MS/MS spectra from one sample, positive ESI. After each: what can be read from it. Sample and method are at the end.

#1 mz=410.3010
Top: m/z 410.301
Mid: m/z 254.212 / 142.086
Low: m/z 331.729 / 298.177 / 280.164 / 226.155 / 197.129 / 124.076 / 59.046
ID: C22H40N3O4+; most likely C22H39N3O4 as [M+H]+. No structure assigned. tR 7.4 min.
Fragment ions: 124.076 = C7H10NO+; 142.086 = C7H12NO2+; 197.129 = C10H17N2O2+; 226.155 = C11H20N3O2+; 254.212 = C15H28NO2+; 298.177 = C14H24N3O4+; 410.301 = C22H40N3O4+ precursor

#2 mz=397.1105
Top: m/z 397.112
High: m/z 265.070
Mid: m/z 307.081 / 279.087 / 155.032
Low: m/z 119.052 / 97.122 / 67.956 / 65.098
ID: C17H18N4NaO6+; most likely C17H18N4O6 as [M+Na]+. No structure assigned. Class: Pteridines and derivatives. tR 4.7 min.
Chance of each structure for C17H18N4O6 [M+Na]+: Cc1cc2nc3c(=O)[nH]c(=O)nc-3n(CC(O)C(O)C(=O)CO)c2cc1C (0.23); not listed (0.77)
Fragment ions: 155.032 = C5H8NaO4+; 265.070 = C12H10N4NaO2+; 307.081 = C14H12N4NaO3+ loss of C3H6O3; 397.112 = C17H18N4NaO6+ precursor

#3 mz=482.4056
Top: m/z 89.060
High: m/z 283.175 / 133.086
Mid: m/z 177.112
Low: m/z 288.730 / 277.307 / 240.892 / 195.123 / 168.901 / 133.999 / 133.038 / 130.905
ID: C25H56NO7+; most likely C25H52O7 as [M+NH4]+. No structure assigned. Class: Organooxygen compounds. tR 11.7 min.
Chance of each structure for C25H52O7 [M+NH4]+: CCCCCCCCCCCCCOCCOCCOCCOCCOCCOCCO (0.28); CCCCCCCCCCCC(C)OCCOCCOCCOCCOCCOCCO (in silico) (0.06); not listed (0.66)
Fragment ions: 195.123 = C8H19O5+; 283.175 = C12H27O7+

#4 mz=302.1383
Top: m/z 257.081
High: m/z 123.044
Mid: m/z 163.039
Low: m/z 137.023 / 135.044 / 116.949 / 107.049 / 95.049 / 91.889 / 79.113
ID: C17H20NO4+ fits the precursor and fragments; [M+H]+ of C17H19NO4. Structure not assigned. tR 6.8 min.
Fragment ions: 95.049 = C6H7O+; 107.049 = C7H7O+; 123.044 = C7H7O2+; 135.044 = C8H7O2+; 163.039 = C9H7O3+; 257.081 = C15H13O4+ loss of C2H7N

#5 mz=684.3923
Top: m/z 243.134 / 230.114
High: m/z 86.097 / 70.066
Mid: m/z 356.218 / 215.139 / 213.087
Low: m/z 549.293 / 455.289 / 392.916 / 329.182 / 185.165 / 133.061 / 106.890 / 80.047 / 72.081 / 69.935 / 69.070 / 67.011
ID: C31H54N7O10+; most likely C31H53N7O10 as [M+H]+. No structure assigned. Class: Carboxylic acids and derivatives. tR 4.6 min.
Fragment ions: 70.066 = C4H8N+; 86.097 = C5H12N+; 133.061 = C4H9N2O3+; 185.165 = C10H21N2O+; 213.087 = C9H13N2O4+; 215.139 = C10H19N2O3+; 230.114 = C9H16N3O4+; 243.134 = C11H19N2O4+; 356.218 = C17H30N3O5+

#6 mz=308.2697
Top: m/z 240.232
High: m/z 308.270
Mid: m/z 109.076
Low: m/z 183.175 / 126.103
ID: C18H34N3O+; most likely C18H33N3O as [M+H]+. No structure assigned. Class: Fatty Acyls. tR 11.2 min.
Chance of each structure for C18H33N3O [M+H]+: CCCCCCCCCCCC(=O)NCCCn1cccn1 (in silico) (0.15); N-(3-imidazol-1-ylpropyl)dodecanamide, CCCCCCCCCCCC(=O)NCCCn1ccnc1 (0.03); not listed (0.82)
Fragment ions: 109.076 = C6H9N2+; 126.103 = C6H12N3+; 240.232 = C15H30NO+ loss of C3H4N2; 308.270 = C18H34N3O+ precursor

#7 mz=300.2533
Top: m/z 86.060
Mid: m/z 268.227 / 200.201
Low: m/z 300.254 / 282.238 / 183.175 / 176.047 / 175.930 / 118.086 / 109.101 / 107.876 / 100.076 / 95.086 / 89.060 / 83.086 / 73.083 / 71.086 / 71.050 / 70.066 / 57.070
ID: C17H34NO3+; most likely C17H33NO3 as [M+H]+. No structure assigned. tR 11.2 min.
Fragment ions: 57.070 = C4H9+; 71.050 = C4H7O+; 83.086 = C6H11+; 86.060 = C4H8NO+; 95.086 = C7H11+; 100.076 = C5H10NO+; 118.086 = C5H12NO2+; 200.201 = C12H26NO+; 268.227 = C16H30NO2+ loss of CH4O; 300.254 = C17H34NO3+ precursor

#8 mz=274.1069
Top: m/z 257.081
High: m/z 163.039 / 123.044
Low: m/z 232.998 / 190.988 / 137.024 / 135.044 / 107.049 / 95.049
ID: Ion formula probably C15H16NO4+. tR 6.9 min.
Fragment ions: 95.049 = C6H7O+; 107.049 = C7H7O+; 123.044 = C7H7O2+; 135.044 = C8H7O2+; 137.024 = C7H5O3+; 163.039 = C9H7O3+; 257.081 = C15H13O4+ loss of NH3

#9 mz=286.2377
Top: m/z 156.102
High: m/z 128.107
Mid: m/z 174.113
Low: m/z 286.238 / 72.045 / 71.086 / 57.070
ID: C16H32NO3+; most likely C16H31NO3 as [M+H]+. No structure assigned. tR 10.8 min.
Fragment ions: 71.086 = C5H11+; 128.107 = C7H14NO+; 156.102 = C8H14NO2+; 174.113 = C8H16NO3+; 286.238 = C16H32NO3+ precursor

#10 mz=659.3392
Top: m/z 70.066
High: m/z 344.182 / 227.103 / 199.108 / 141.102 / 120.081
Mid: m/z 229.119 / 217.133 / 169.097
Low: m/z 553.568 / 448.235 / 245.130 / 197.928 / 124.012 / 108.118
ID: C32H47N6O9+; most likely C32H46N6O9 as [M+H]+. No structure assigned. Class: Carboxylic acids and derivatives. tR 5.1 min.
Chance of each structure for C32H46N6O9 [M+H]+: CC(N)C(=O)N1CCCC1C(=O)NC(Cc1ccccc1)C(=O)N1CCCC1C(=O)NC(CCC(=O)O)C(=O)NC(C(=O)O)C(C)C (in silico) (0.24); not listed (0.76)
Fragment ions: 70.066 = C4H8N+; 120.081 = C8H10N+; 141.102 = C7H13N2O+; 169.097 = C8H13N2O2+; 199.108 = C9H15N2O3+; 217.133 = C13H17N2O+; 227.103 = C10H15N2O4+; 344.182 = C15H26N3O6+; 448.235 = C25H30N5O3+

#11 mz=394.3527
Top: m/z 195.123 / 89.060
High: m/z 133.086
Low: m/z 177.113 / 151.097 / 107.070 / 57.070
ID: C21H48NO5+; most likely C21H44O5 as [M+NH4]+. No structure assigned. Class: Organooxygen compounds. tR 11.7 min.
Chance of each structure for C21H44O5 [M+NH4]+: 2-[2-[2-(2-tridecoxyethoxy)ethoxy]ethoxy]ethanol, CCCCCCCCCCCCCOCCOCCOCCOCCO (0.13); 2-[2-[2-(2-tridecan-7-yloxyethoxy)ethoxy]ethoxy]ethanol, CCCCCCC(CCCCCC)OCCOCCOCCOCCO (0.06); CCCCCCCCCCCC(C)OCCOCCOCCOCCO (in silico) (0.04); not listed (0.77)
Fragment ions: 107.070 = C4H11O3+; 151.097 = C6H15O4+; 195.123 = C8H19O5+

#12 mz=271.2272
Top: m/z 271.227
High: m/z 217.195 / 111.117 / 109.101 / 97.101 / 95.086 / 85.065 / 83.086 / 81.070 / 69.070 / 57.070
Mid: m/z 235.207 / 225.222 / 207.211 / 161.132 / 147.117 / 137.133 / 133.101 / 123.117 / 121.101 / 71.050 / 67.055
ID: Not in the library, but it fragments like 12-Hydroxy lauric acid (O=C(O)CCCCCCCCCCCO) offset by +54.0470 = +C4H6. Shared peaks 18, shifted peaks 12. That gives C16H30O3 ([M+H]+). The scaffold is a hypothesis. tR 11.1 min.
Fragment ions: 57.070 = C4H9+; 67.055 = C5H7+; 69.070 = C5H9+; 71.050 = C4H7O+; 81.070 = C6H9+; 83.086 = C6H11+; 85.065 = C5H9O+; 95.086 = C7H11+; 97.101 = C7H13+; 109.101 = C8H13+; 111.117 = C8H15+; 121.101 = C9H13+; 123.117 = C9H15+; 133.101 = C10H13+; 137.133 = C10H17+; 147.117 = C11H15+; 217.195 = C16H25+ loss of 3 H2O; 235.207 = C16H27O+ loss of 2 H2O; 271.227 = C16H31O3+ precursor

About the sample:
Source: Akkermansia muciniphila
Instrument: Q Exactive
Extract: methanol-water 1:1
Time: 72 h
Method: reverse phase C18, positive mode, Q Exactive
Material: bacterial culture
Medium: PBS 1x enriched with chemical compounds
Setting: anaerobic
Title: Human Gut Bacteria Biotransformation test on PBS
